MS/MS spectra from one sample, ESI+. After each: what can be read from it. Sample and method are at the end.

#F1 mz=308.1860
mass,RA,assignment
308.1861,100,C17H26NO4+ (precursor)
291.1341,2,
290.1762,4,C17H24NO3+ (H2O lost)
290.1416,4,
290.0993,3,
272.1289,1,
268.1192,1,
267.1339,2,
263.1397,1,
263.1048,1,
262.1461,1,
262.1052,2,
250.1078,1,C13H16NO4+ (C4H10 lost)
248.1287,1,C14H18NO3+ (C3H8O lost)
244.1707,1,C16H22NO+ (CH2O2 + H2O lost)
244.1339,1,C15H18NO2+ (C2H8O2 lost)
178.1590,6,C12H20N+ (C5H6O4 lost)
110.0966,1,C7H12N+ (C10H14O4 lost)
ID: Composition C17H26NO4+; not identified further. Estimated probability 0.91. Retention 3.2 min.

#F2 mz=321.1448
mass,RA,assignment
321.1457,100,C16H21N2O5+ (precursor)
304.1195,6,
303.1725,6,
303.1346,27,C16H19N2O4+ (H2O lost)
303.0977,8,
289.1186,26,C15H17N2O4+ (CH4O lost)
285.1225,4,
285.0869,5,
277.1548,4,C15H21N2O3+ (CO2 lost)
275.1388,11,C15H19N2O3+ (CH2O2 lost)
271.1086,5,C15H15N2O3+ (CH6O2 lost)
261.1244,7,C14H17N2O3+ (C2H4O2 lost)
259.1435,4,C15H19N2O2+ (CH2O3 lost)
257.1199,3,
257.0915,3,C14H13N2O3+ (C2H8O2 lost)
243.1150,7,
173.0965,3,C12H13O+ (C4H8N2O4 lost)
138.0916,5,C8H12NO+ (C8H9NO4 lost)
ID: Ion formula probably C16H21N2O5+. Estimated probability 0.88. Retention 3.2 min.
Structure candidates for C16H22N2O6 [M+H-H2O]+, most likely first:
  Pyriferine b, C=C1CCC(OC)C(=O)C1=C(O)C1(C)NC(=O)CCC(N)C(=O)O1 (0.12)
  something else (0.88)

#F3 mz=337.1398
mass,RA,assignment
337.1394,100,C16H21N2O6+ (precursor)
320.1123,9,C16H18NO6+ (NH3 lost)
319.1655,28,
319.1280,57,C16H19N2O5+ (H2O lost)
305.1511,7,
302.1001,8,
301.1156,16,
292.1194,7,
291.1328,18,
275.1400,8,C15H19N2O3+ (CH2O3 lost)
273.1178,12,
231.1022,7,C14H15O3+ (C2H6N2O3 lost)
230.1180,7,C14H16NO2+ (C2H5NO4 lost)
227.1065,7,C15H15O2+ (CH6N2O4 lost)
187.1118,7,C13H15O+ (C3H6N2O5 lost)
136.0758,8,C8H10NO+
124.0759,10,C7H10NO+
121.0650,7,C8H9O+
ID: Composition C16H21N2O6+; not identified further. Estimated probability 0.99. Retention 3.2 min.

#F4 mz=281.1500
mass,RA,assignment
281.1508,100,C14H21N2O4+ (precursor)
264.1236,18,C14H18NO4+ (NH3 lost)
263.1396,28,C14H19N2O3+ (H2O lost)
263.1034,8,
249.1233,5,C13H17N2O3+ (CH4O lost)
246.1123,4,C14H16NO3+ (H2O + NH3 lost)
236.1283,13,C13H18NO3+ (CH3NO lost)
235.1469,6,
218.1178,5,C13H16NO2+ (CH5NO2 lost)
192.1023,4,C11H14NO2+ (C3H7NO2 lost)
190.1231,4,C12H16NO+ (C2H5NO3 lost)
175.1122,4,C12H15O+ (C2H6N2O3 lost)
175.0749,4,C11H11O2+ (C3H10N2O2 lost)
154.0502,3,C7H8NO3+ (C7H13NO lost)
138.0914,8,C8H12NO+ (C6H9NO3 lost)
128.0705,7,C6H10NO2+ (C8H11NO2 lost)
126.0315,4,C6H6O3+•
124.0760,9,C7H10NO+ (C7H11NO3 lost)
ID: Ion formula probably C14H21N2O4+. Estimated probability 0.89. Retention 3.2 min.

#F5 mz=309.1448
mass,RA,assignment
309.1451,100,C15H21N2O5+ (precursor)
292.1173,15,C15H18NO5+ (NH3 lost)
291.1713,6,
291.1345,51,C15H19N2O4+ (H2O lost)
274.1078,14,C15H16NO4+ (H2O + NH3 lost)
273.1245,13,C15H17N2O3+ (2 H2O lost)
265.1551,9,C14H21N2O3+ (CO2 lost)
264.1236,8,C14H18NO4+ (CH3NO lost)
263.1400,13,C14H19N2O3+ (CH2O2 lost)
249.1260,5,
247.1448,11,C14H19N2O2+ (CH2O3 lost)
246.1132,11,C14H16NO3+ (CH5NO2 lost)
245.1277,8,C14H17N2O2+ (CH2O2 + H2O lost)
204.1036,5,
203.1061,6,C13H15O2+ (C2H6N2O3 lost)
164.1071,5,C10H14NO+ (C5H7NO4 lost)
133.1013,5,C10H13+ (C5H8N2O5 lost)
124.0759,8,C7H10NO+ (C8H11NO4 lost)
ID: Composition C15H21N2O5+; not identified further. Estimated probability 0.99. Retention 3.2 min.

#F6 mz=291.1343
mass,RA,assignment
291.1351,100,C15H19N2O4+ (precursor)
274.1078,8,C15H16NO4+ (NH3 lost)
273.1603,4,
273.1241,18,C15H17N2O3+ (H2O lost)
273.0874,5,
263.1397,5,C14H19N2O3+ (CO lost)
255.1131,3,C15H15N2O2+ (2 H2O lost)
247.1451,3,C14H19N2O2+ (CO2 lost)
246.1126,3,C14H16NO3+ (CH3NO lost)
245.1297,11,
245.0934,8,
231.1170,3,
228.1019,3,C14H14NO2+ (CH5NO2 lost)
205.0976,5,C11H13N2O2+ (C4H6O2 lost)
202.1225,4,C13H16NO+ (C2H3NO3 lost)
187.0871,4,C11H11N2O+ (C4H8O3 lost)
179.1071,4,C11H15O2+ (C4H4N2O2 lost)
133.1014,3,C10H13+ (C5H6N2O4 lost)
ID: Composition C15H19N2O4+; not identified further. Estimated probability 0.97. Retention 3.3 min.

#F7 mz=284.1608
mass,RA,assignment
284.1609,100,C13H22N3O4+ (precursor)
266.1836,4,
266.1506,35,C13H20N3O3+ (H2O lost)
248.1409,7,
240.1720,3,
240.1348,3,C11H18N3O3+ (C2H4O lost)
239.1489,2,
224.1483,5,
224.1068,3,
222.1604,3,C12H20N3O+ (CH2O3 lost)
204.1502,3,C12H18N3+ (CH4O4 lost)
170.0927,11,C7H12N3O2+ (C6H10O2 lost)
156.0769,4,C6H10N3O2+ (C7H12O2 lost)
138.0666,3,C6H8N3O+ (C7H14O3 lost)
130.0500,8,C5H8NO3+ (C8H14N2O lost)
126.1029,2,C6H12N3+ (C7H10O4 lost)
110.0715,3,C5H8N3+ (C8H14O4 lost)
89.0600,2,C4H9O2+ (C9H13N3O2 lost)
ID: Ion formula probably C13H22N3O4+. Estimated probability 0.85. Retention 3.3 min.

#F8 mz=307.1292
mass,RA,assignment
307.1296,100,C15H19N2O5+ (precursor)
290.1028,3,C15H16NO5+ (NH3 lost)
289.1544,8,
289.1187,19,C15H17N2O4+ (H2O lost)
271.1083,3,C15H15N2O3+ (2 H2O lost)
262.1054,2,
261.1252,8,
247.1111,2,
246.1140,2,
245.1306,2,
244.0975,4,C14H14NO3+ (CH5NO2 lost)
233.1307,2,
218.1183,4,C13H16NO2+ (C2H3NO3 lost)
190.1232,2,C12H16NO+ (C3H3NO4 lost)
178.0863,4,C10H12NO2+ (C5H7NO3 lost)
173.0963,3,C12H13O+ (C3H6N2O4 lost)
140.0708,4,C7H10NO2+ (C8H9NO3 lost)
124.0758,3,C7H10NO+ (C8H9NO4 lost)
ID: Composition C15H19N2O5+; not identified further. Estimated probability 1.00. Retention 3.3 min.

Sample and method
Source given for the study: environmental samples
Instrument: Q Exactive
Study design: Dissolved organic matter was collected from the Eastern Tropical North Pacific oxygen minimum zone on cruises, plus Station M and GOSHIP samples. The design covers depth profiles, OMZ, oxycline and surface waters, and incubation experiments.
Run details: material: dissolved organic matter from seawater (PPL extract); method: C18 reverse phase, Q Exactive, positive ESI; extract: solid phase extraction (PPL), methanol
Data set: Lab ETNP 2017 and 2018
